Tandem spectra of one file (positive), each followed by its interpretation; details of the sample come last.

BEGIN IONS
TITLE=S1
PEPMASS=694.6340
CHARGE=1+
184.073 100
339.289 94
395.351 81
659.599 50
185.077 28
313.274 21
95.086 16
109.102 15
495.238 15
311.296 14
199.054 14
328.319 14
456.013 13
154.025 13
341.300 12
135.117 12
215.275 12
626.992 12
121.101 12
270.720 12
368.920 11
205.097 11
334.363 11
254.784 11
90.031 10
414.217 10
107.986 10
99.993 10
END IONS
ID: Lipid: DG 18:1_22:1 (C43H80O5, [M+NH4]+). tR 64.4 min.
Peak assignments: 95.086 C7H11+; 109.102 C8H13+; 121.101 C9H13+; 135.117 C10H15+; 311.296 C20H39O2+; 313.274 C19H37O3+; 339.289 C21H39O3+; 395.351 C25H47O3+; 659.599 C43H79O4+ loss of H2O + NH3

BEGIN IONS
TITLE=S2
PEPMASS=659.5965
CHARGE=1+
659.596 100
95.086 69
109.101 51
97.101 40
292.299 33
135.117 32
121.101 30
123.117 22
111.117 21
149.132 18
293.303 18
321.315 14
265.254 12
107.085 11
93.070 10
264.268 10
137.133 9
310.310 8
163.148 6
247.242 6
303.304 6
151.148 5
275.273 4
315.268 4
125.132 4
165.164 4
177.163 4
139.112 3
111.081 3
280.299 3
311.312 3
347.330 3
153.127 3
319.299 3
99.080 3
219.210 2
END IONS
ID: Tentative composition C43H79O4+. tR 64.4 min.
Peak assignments: 93.070 C7H9+; 95.086 C7H11+; 97.101 C7H13+; 107.085 C8H11+; 109.101 C8H13+; 111.081 C7H11O+; 111.117 C8H15+; 121.101 C9H13+; 123.117 C9H15+; 125.132 C9H17+; 135.117 C10H15+; 137.133 C10H17+; 139.112 C9H15O+; 149.132 C11H17+; 151.148 C11H19+; 163.148 C12H19+; 165.164 C12H21+; 177.163 C13H21+; 247.242 C18H31+; 275.273 C20H35+; 303.304 C22H39+; 315.268 C22H35O+; 321.315 C22H41O+; 659.596 C43H79O4+ (precursor)

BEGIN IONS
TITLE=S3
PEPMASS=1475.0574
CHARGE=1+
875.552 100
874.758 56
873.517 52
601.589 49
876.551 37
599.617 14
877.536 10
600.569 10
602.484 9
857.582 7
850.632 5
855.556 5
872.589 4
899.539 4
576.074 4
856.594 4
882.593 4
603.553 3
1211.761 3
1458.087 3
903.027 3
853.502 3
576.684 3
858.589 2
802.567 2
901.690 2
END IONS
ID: No annotation. tR 65.0 min.

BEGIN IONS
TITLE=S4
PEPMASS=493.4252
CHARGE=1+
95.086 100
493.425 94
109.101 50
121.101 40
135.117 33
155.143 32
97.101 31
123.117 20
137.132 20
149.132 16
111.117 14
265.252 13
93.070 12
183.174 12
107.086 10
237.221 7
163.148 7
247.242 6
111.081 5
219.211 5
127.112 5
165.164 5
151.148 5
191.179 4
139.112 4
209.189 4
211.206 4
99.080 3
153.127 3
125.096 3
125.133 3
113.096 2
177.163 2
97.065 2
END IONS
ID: Ion formula C31H57O4+; adduct and structure open. Likely class: Glycerolipids. tR 68.0 min.
Peak assignments: 93.070 C7H9+; 95.086 C7H11+; 97.101 C7H13+; 107.086 C8H11+; 109.101 C8H13+; 111.081 C7H11O+; 111.117 C8H15+; 121.101 C9H13+; 123.117 C9H15+; 127.112 C8H15O+; 135.117 C10H15+; 137.132 C10H17+; 139.112 C9H15O+; 149.132 C11H17+; 151.148 C11H19+; 155.143 C10H19O+; 163.148 C12H19+; 165.164 C12H21+; 183.174 C12H23O+; 191.179 C14H23+; 209.189 C14H25O+; 219.211 C16H27+; 237.221 C16H29O+; 247.242 C18H31+; 265.252 C18H33O+; 493.425 C31H57O4+ (precursor)

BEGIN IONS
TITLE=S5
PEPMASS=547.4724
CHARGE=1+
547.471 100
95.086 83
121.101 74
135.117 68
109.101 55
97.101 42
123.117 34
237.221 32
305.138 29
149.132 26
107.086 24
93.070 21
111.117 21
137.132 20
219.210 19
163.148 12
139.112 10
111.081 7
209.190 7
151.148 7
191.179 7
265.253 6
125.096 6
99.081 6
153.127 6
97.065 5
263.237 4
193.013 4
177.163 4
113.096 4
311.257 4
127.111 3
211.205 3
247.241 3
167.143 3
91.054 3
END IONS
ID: Ion formula C35H63O4+; adduct and structure open. Likely class: Glycerolipids. tR 68.1 min.
Peak assignments: 93.070 C7H9+; 95.086 C7H11+; 97.065 C6H9O+; 97.101 C7H13+; 99.081 C6H11O+; 107.086 C8H11+; 109.101 C8H13+; 111.081 C7H11O+; 111.117 C8H15+; 113.096 C7H13O+; 121.101 C9H13+; 123.117 C9H15+; 125.096 C8H13O+; 127.111 C8H15O+; 135.117 C10H15+; 137.132 C10H17+; 139.112 C9H15O+; 149.132 C11H17+; 151.148 C11H19+; 153.127 C10H17O+; 163.148 C12H19+; 177.163 C13H21+; 191.179 C14H23+; 209.190 C14H25O+; 219.210 C16H27+; 237.221 C16H29O+; 263.237 C18H31O+; 265.253 C18H33O+; 311.257 C19H35O3+; 547.471 C35H63O4+ (precursor)

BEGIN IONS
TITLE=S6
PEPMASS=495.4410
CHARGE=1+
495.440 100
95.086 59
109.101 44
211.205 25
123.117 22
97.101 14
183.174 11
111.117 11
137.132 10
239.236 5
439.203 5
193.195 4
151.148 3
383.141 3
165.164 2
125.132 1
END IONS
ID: Ion formula C31H59O4+; adduct and structure open. tR 68.9 min.
Peak assignments: 95.086 C7H11+; 97.101 C7H13+; 109.101 C8H13+; 111.117 C8H15+; 123.117 C9H15+; 137.132 C10H17+; 151.148 C11H19+; 165.164 C12H21+; 183.174 C12H23O+; 193.195 C14H25+; 211.205 C14H27O+; 239.236 C16H31O+; 495.440 C31H59O4+ (precursor)

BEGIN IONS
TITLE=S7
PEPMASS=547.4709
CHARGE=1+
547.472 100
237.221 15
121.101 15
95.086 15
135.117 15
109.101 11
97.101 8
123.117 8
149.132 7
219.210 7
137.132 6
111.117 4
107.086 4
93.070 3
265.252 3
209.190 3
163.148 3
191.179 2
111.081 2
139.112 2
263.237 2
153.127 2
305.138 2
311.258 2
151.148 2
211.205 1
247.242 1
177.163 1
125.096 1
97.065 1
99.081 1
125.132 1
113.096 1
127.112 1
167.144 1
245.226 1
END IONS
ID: Ion formula C35H63O4+; adduct and structure open. Likely class: Glycerolipids. tR 69.1 min.
Peak assignments: 93.070 C7H9+; 95.086 C7H11+; 97.065 C6H9O+; 97.101 C7H13+; 99.081 C6H11O+; 107.086 C8H11+; 109.101 C8H13+; 111.081 C7H11O+; 111.117 C8H15+; 113.096 C7H13O+; 121.101 C9H13+; 123.117 C9H15+; 125.096 C8H13O+; 125.132 C9H17+; 127.112 C8H15O+; 135.117 C10H15+; 137.132 C10H17+; 139.112 C9H15O+; 149.132 C11H17+; 151.148 C11H19+; 153.127 C10H17O+; 163.148 C12H19+; 177.163 C13H21+; 191.179 C14H23+; 209.190 C14H25O+; 211.205 C14H27O+; 219.210 C16H27+; 237.221 C16H29O+; 247.242 C18H31+; 263.237 C18H31O+; 265.252 C18H33O+; 311.258 C19H35O3+; 547.472 C35H63O4+ (precursor)

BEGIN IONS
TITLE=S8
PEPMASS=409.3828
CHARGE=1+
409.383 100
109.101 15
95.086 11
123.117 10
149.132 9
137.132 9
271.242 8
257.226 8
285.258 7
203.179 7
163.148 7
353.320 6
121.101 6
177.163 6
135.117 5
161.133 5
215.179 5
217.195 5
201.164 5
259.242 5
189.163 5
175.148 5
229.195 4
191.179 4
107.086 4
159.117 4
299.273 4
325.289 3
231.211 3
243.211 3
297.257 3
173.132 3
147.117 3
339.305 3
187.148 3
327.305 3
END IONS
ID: Ion formula C30H49+; adduct and structure open. tR 69.4 min.
Peak assignments: 95.086 C7H11+; 107.086 C8H11+; 109.101 C8H13+; 121.101 C9H13+; 123.117 C9H15+; 135.117 C10H15+; 137.132 C10H17+; 147.117 C11H15+; 149.132 C11H17+; 159.117 C12H15+; 161.133 C12H17+; 163.148 C12H19+; 173.132 C13H17+; 175.148 C13H19+; 177.163 C13H21+; 187.148 C14H19+; 189.163 C14H21+; 191.179 C14H23+; 201.164 C15H21+; 203.179 C15H23+; 215.179 C16H23+ loss of C14H26; 217.195 C16H25+ loss of C14H24; 229.195 C17H25+ loss of C13H24; 231.211 C17H27+ loss of C13H22; 243.211 C18H27+ loss of C12H22; 257.226 C19H29+ loss of C11H20; 259.242 C19H31+ loss of C11H18; 271.242 C20H31+ loss of C10H18; 285.258 C21H33+ loss of C9H16; 297.257 C22H33+ loss of C8H16; 299.273 C22H35+ loss of C8H14; 325.289 C24H37+ loss of C6H12; 327.305 C24H39+ loss of C6H10; 339.305 C25H39+ loss of C5H10; 353.320 C26H41+ loss of C4H8; 409.383 C30H49+ (precursor)

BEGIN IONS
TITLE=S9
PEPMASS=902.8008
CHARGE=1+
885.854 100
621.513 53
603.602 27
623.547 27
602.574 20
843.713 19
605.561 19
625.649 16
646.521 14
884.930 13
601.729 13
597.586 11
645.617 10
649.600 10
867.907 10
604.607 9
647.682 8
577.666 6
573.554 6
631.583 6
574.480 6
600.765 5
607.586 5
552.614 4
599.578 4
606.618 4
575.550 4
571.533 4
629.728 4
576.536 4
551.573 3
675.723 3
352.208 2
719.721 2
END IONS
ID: No confident match or formula. tR 69.6 min.

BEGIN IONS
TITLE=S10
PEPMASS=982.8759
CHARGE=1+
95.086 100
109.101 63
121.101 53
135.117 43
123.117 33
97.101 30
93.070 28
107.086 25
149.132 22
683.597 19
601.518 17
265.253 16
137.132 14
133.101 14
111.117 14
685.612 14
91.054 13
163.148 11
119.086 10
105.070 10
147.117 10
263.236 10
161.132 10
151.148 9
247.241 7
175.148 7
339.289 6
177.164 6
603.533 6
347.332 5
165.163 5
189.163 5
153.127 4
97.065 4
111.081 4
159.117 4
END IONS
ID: C63H116NO6+; most likely C63H112O6 as [M+NH4]+. No structure assigned. tR 71.6 min.
Peak assignments: 91.054 C7H7+; 93.070 C7H9+; 95.086 C7H11+; 97.065 C6H9O+; 97.101 C7H13+; 105.070 C8H9+; 107.086 C8H11+; 109.101 C8H13+; 111.117 C8H15+; 119.086 C9H11+; 121.101 C9H13+; 123.117 C9H15+; 133.101 C10H13+; 135.117 C10H15+; 137.132 C10H17+; 147.117 C11H15+; 149.132 C11H17+; 151.148 C11H19+; 153.127 C10H17O+; 161.132 C12H17+; 163.148 C12H19+; 165.163 C12H21+; 175.148 C13H19+; 177.164 C13H21+; 189.163 C14H21+; 247.241 C18H31+; 263.236 C18H31O+; 265.253 C18H33O+; 339.289 C21H39O3+; 347.332 C24H43O+; 601.518 C39H69O4+; 603.533 C39H71O4+; 683.597 C45H79O4+; 685.612 C45H81O4+

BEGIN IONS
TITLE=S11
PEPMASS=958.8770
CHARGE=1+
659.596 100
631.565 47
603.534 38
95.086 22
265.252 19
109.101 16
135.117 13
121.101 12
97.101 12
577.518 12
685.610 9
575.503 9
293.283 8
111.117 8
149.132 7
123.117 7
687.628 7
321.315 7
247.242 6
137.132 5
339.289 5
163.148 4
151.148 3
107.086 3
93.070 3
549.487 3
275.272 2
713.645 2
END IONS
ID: Lipid: TG 58:3 (C61H112O6, [M+NH4]+). tR 72.0 min.
Peak assignments: 95.086 C7H11+; 97.101 C7H13+; 109.101 C8H13+; 111.117 C8H15+; 121.101 C9H13+; 123.117 C9H15+; 135.117 C10H15+; 137.132 C10H17+; 149.132 C11H17+; 247.242 C18H31+; 265.252 C18H33O+; 293.283 C20H37O+; 321.315 C22H41O+; 339.289 C21H39O3+; 575.503 C37H67O4+; 577.518 C37H69O4+; 603.534 C39H71O4+; 631.565 C41H75O4+; 659.596 C43H79O4+; 685.610 C45H81O4+; 687.628 C45H83O4+

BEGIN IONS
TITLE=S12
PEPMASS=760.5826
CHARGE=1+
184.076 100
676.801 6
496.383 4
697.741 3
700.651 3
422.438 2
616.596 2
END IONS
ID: C42H83NO8P+; most likely C42H82NO8P as [M+H]+. No structure assigned. tR 72.1 min.
Peak assignments: 184.076 C12H10NO+

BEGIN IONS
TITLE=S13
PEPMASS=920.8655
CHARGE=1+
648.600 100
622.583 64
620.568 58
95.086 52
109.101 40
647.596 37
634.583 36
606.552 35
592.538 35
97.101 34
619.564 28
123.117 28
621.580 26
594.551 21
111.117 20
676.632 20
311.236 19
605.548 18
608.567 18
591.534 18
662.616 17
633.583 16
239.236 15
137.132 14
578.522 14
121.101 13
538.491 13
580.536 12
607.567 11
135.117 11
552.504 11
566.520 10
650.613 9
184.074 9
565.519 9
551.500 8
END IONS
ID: [M+NH4]+ of TG 55:1, C58H110O6 (rule-based lipid annotation). tR 72.4 min.
Peak assignments: 95.086 C7H11+; 97.101 C7H13+; 109.101 C8H13+; 111.117 C8H15+; 121.101 C9H13+; 123.117 C9H15+; 135.117 C10H15+; 137.132 C10H17+; 239.236 C16H31O+; 311.236 C22H31O+; 565.519 C36H69O4+; 591.534 C38H71O4+; 605.548 C39H73O4+; 607.567 C39H75O4+; 619.564 C40H75O4+; 621.580 C40H77O4+; 633.583 C41H77O4+; 647.596 C42H79O4+

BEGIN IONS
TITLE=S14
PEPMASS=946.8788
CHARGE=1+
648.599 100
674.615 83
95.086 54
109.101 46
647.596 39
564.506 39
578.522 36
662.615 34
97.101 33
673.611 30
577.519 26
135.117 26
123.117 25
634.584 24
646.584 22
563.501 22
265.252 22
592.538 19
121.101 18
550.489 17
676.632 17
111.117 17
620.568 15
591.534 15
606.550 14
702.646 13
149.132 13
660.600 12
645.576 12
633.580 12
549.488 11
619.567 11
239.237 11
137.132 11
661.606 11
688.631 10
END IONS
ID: Lipid: TG 57:2 (C60H112O6, [M+NH4]+). Sum composition; the individual chains are not resolved. tR 72.4 min.
Peak assignments: 95.086 C7H11+; 97.101 C7H13+; 109.101 C8H13+; 111.117 C8H15+; 121.101 C9H13+; 123.117 C9H15+; 135.117 C10H15+; 137.132 C10H17+; 149.132 C11H17+; 239.237 C16H31O+; 265.252 C18H33O+; 549.488 C35H65O4+; 563.501 C36H67O4+; 577.519 C37H69O4+; 591.534 C38H71O4+; 619.567 C40H75O4+; 633.580 C41H77O4+; 647.596 C42H79O4+; 673.611 C44H81O4+

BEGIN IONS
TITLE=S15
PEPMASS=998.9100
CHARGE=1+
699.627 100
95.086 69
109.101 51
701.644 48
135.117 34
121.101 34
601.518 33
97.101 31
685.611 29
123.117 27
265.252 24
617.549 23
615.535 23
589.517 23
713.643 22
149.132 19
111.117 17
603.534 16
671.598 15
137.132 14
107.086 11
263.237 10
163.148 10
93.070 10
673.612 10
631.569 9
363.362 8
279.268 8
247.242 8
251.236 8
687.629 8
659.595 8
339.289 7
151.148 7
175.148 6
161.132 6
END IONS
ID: triacylglycerol; TG 61:4; C64H116O6; [M+NH4]+. tR 72.5 min.
Peak assignments: 93.070 C7H9+; 95.086 C7H11+; 97.101 C7H13+; 107.086 C8H11+; 109.101 C8H13+; 111.117 C8H15+; 121.101 C9H13+; 123.117 C9H15+; 135.117 C10H15+; 137.132 C10H17+; 149.132 C11H17+; 151.148 C11H19+; 161.132 C12H17+; 163.148 C12H19+; 175.148 C13H19+; 247.242 C18H31+; 251.236 C17H31O+; 263.237 C18H31O+; 265.252 C18H33O+; 279.268 C19H35O+; 339.289 C21H39O3+; 363.362 C25H47O+; 589.517 C38H69O4+; 601.518 C39H69O4+; 603.534 C39H71O4+; 615.535 C40H71O4+; 617.549 C40H73O4+; 659.595 C43H79O4+; 671.598 C44H79O4+; 673.612 C44H81O4+; 685.611 C45H81O4+; 687.629 C45H83O4+; 699.627 C46H83O4+; 701.644 C46H85O4+; 713.643 C47H85O4+

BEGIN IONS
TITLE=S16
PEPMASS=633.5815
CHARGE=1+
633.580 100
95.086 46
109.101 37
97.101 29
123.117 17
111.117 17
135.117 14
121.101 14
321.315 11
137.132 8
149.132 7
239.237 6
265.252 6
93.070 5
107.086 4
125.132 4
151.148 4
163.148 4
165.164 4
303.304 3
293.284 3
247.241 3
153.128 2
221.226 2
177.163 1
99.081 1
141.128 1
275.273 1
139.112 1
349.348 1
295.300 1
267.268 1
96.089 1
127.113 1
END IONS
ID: Tentative composition C41H77O4+. tR 73.0 min.
Peak assignments: 93.070 C7H9+; 95.086 C7H11+; 97.101 C7H13+; 107.086 C8H11+; 109.101 C8H13+; 111.117 C8H15+; 121.101 C9H13+; 123.117 C9H15+; 125.132 C9H17+; 135.117 C10H15+; 137.132 C10H17+; 149.132 C11H17+; 151.148 C11H19+; 153.128 C10H17O+; 163.148 C12H19+; 165.164 C12H21+; 221.226 C16H29+; 239.237 C16H31O+; 247.241 C18H31+; 265.252 C18H33O+; 293.284 C20H37O+; 303.304 C22H39+; 321.315 C22H41O+; 633.580 C41H77O4+ (precursor)

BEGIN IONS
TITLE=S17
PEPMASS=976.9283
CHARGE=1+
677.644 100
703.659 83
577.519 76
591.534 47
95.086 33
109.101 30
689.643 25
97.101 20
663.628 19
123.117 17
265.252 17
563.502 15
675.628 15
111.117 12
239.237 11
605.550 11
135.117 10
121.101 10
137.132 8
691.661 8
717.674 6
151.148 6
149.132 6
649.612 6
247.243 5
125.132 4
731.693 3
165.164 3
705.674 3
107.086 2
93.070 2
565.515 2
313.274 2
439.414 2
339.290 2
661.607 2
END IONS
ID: Level 3: TG 59:1 | C62H118O6 | [M+NH4]+. tR 73.5 min.
Peak assignments: 95.086 C7H11+; 97.101 C7H13+; 109.101 C8H13+; 111.117 C8H15+; 121.101 C9H13+; 123.117 C9H15+; 125.132 C9H17+; 135.117 C10H15+; 137.132 C10H17+; 149.132 C11H17+; 151.148 C11H19+; 239.237 C16H31O+; 247.243 C18H31+; 265.252 C18H33O+; 563.502 C36H67O4+; 577.519 C37H69O4+; 591.534 C38H71O4+; 605.550 C39H73O4+; 649.612 C42H81O4+; 663.628 C43H83O4+; 675.628 C44H83O4+; 677.644 C44H85O4+; 689.643 C45H85O4+; 691.661 C45H87O4+; 703.659 C46H87O4+; 717.674 C47H89O4+

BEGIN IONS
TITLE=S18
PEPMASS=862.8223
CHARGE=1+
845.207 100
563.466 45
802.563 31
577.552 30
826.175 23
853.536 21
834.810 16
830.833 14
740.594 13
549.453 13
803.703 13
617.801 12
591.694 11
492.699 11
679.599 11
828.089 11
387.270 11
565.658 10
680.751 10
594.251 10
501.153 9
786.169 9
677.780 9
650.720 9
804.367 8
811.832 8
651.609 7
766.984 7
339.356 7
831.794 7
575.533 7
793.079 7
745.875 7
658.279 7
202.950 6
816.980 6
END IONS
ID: Unknown. tR 75.2 min.

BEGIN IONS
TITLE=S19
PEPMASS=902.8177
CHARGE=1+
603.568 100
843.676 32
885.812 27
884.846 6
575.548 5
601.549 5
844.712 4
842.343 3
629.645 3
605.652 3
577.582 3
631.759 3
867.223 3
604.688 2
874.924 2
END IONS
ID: Ion formula C57H108NO6+; adduct and structure open. tR 79.6 min.
Peak assignments: 603.568 C40H75O3+; 885.812 C57H107NO5+•

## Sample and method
Organism: Homo sapiens
Instrument: LTQ Orbitrap Velos
Study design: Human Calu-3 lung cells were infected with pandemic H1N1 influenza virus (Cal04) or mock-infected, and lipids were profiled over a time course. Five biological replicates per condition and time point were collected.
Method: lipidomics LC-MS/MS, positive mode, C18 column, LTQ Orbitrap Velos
Strain: Calu-3
Treatment: mock infection
Material: cultured lung cells, lipid extract
Extract: MPLEx chloroform/methanol, organic phase (lipids)
Time: 48 h
Study: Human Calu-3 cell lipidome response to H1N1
Keywords: omics, lipidomics, H7N9
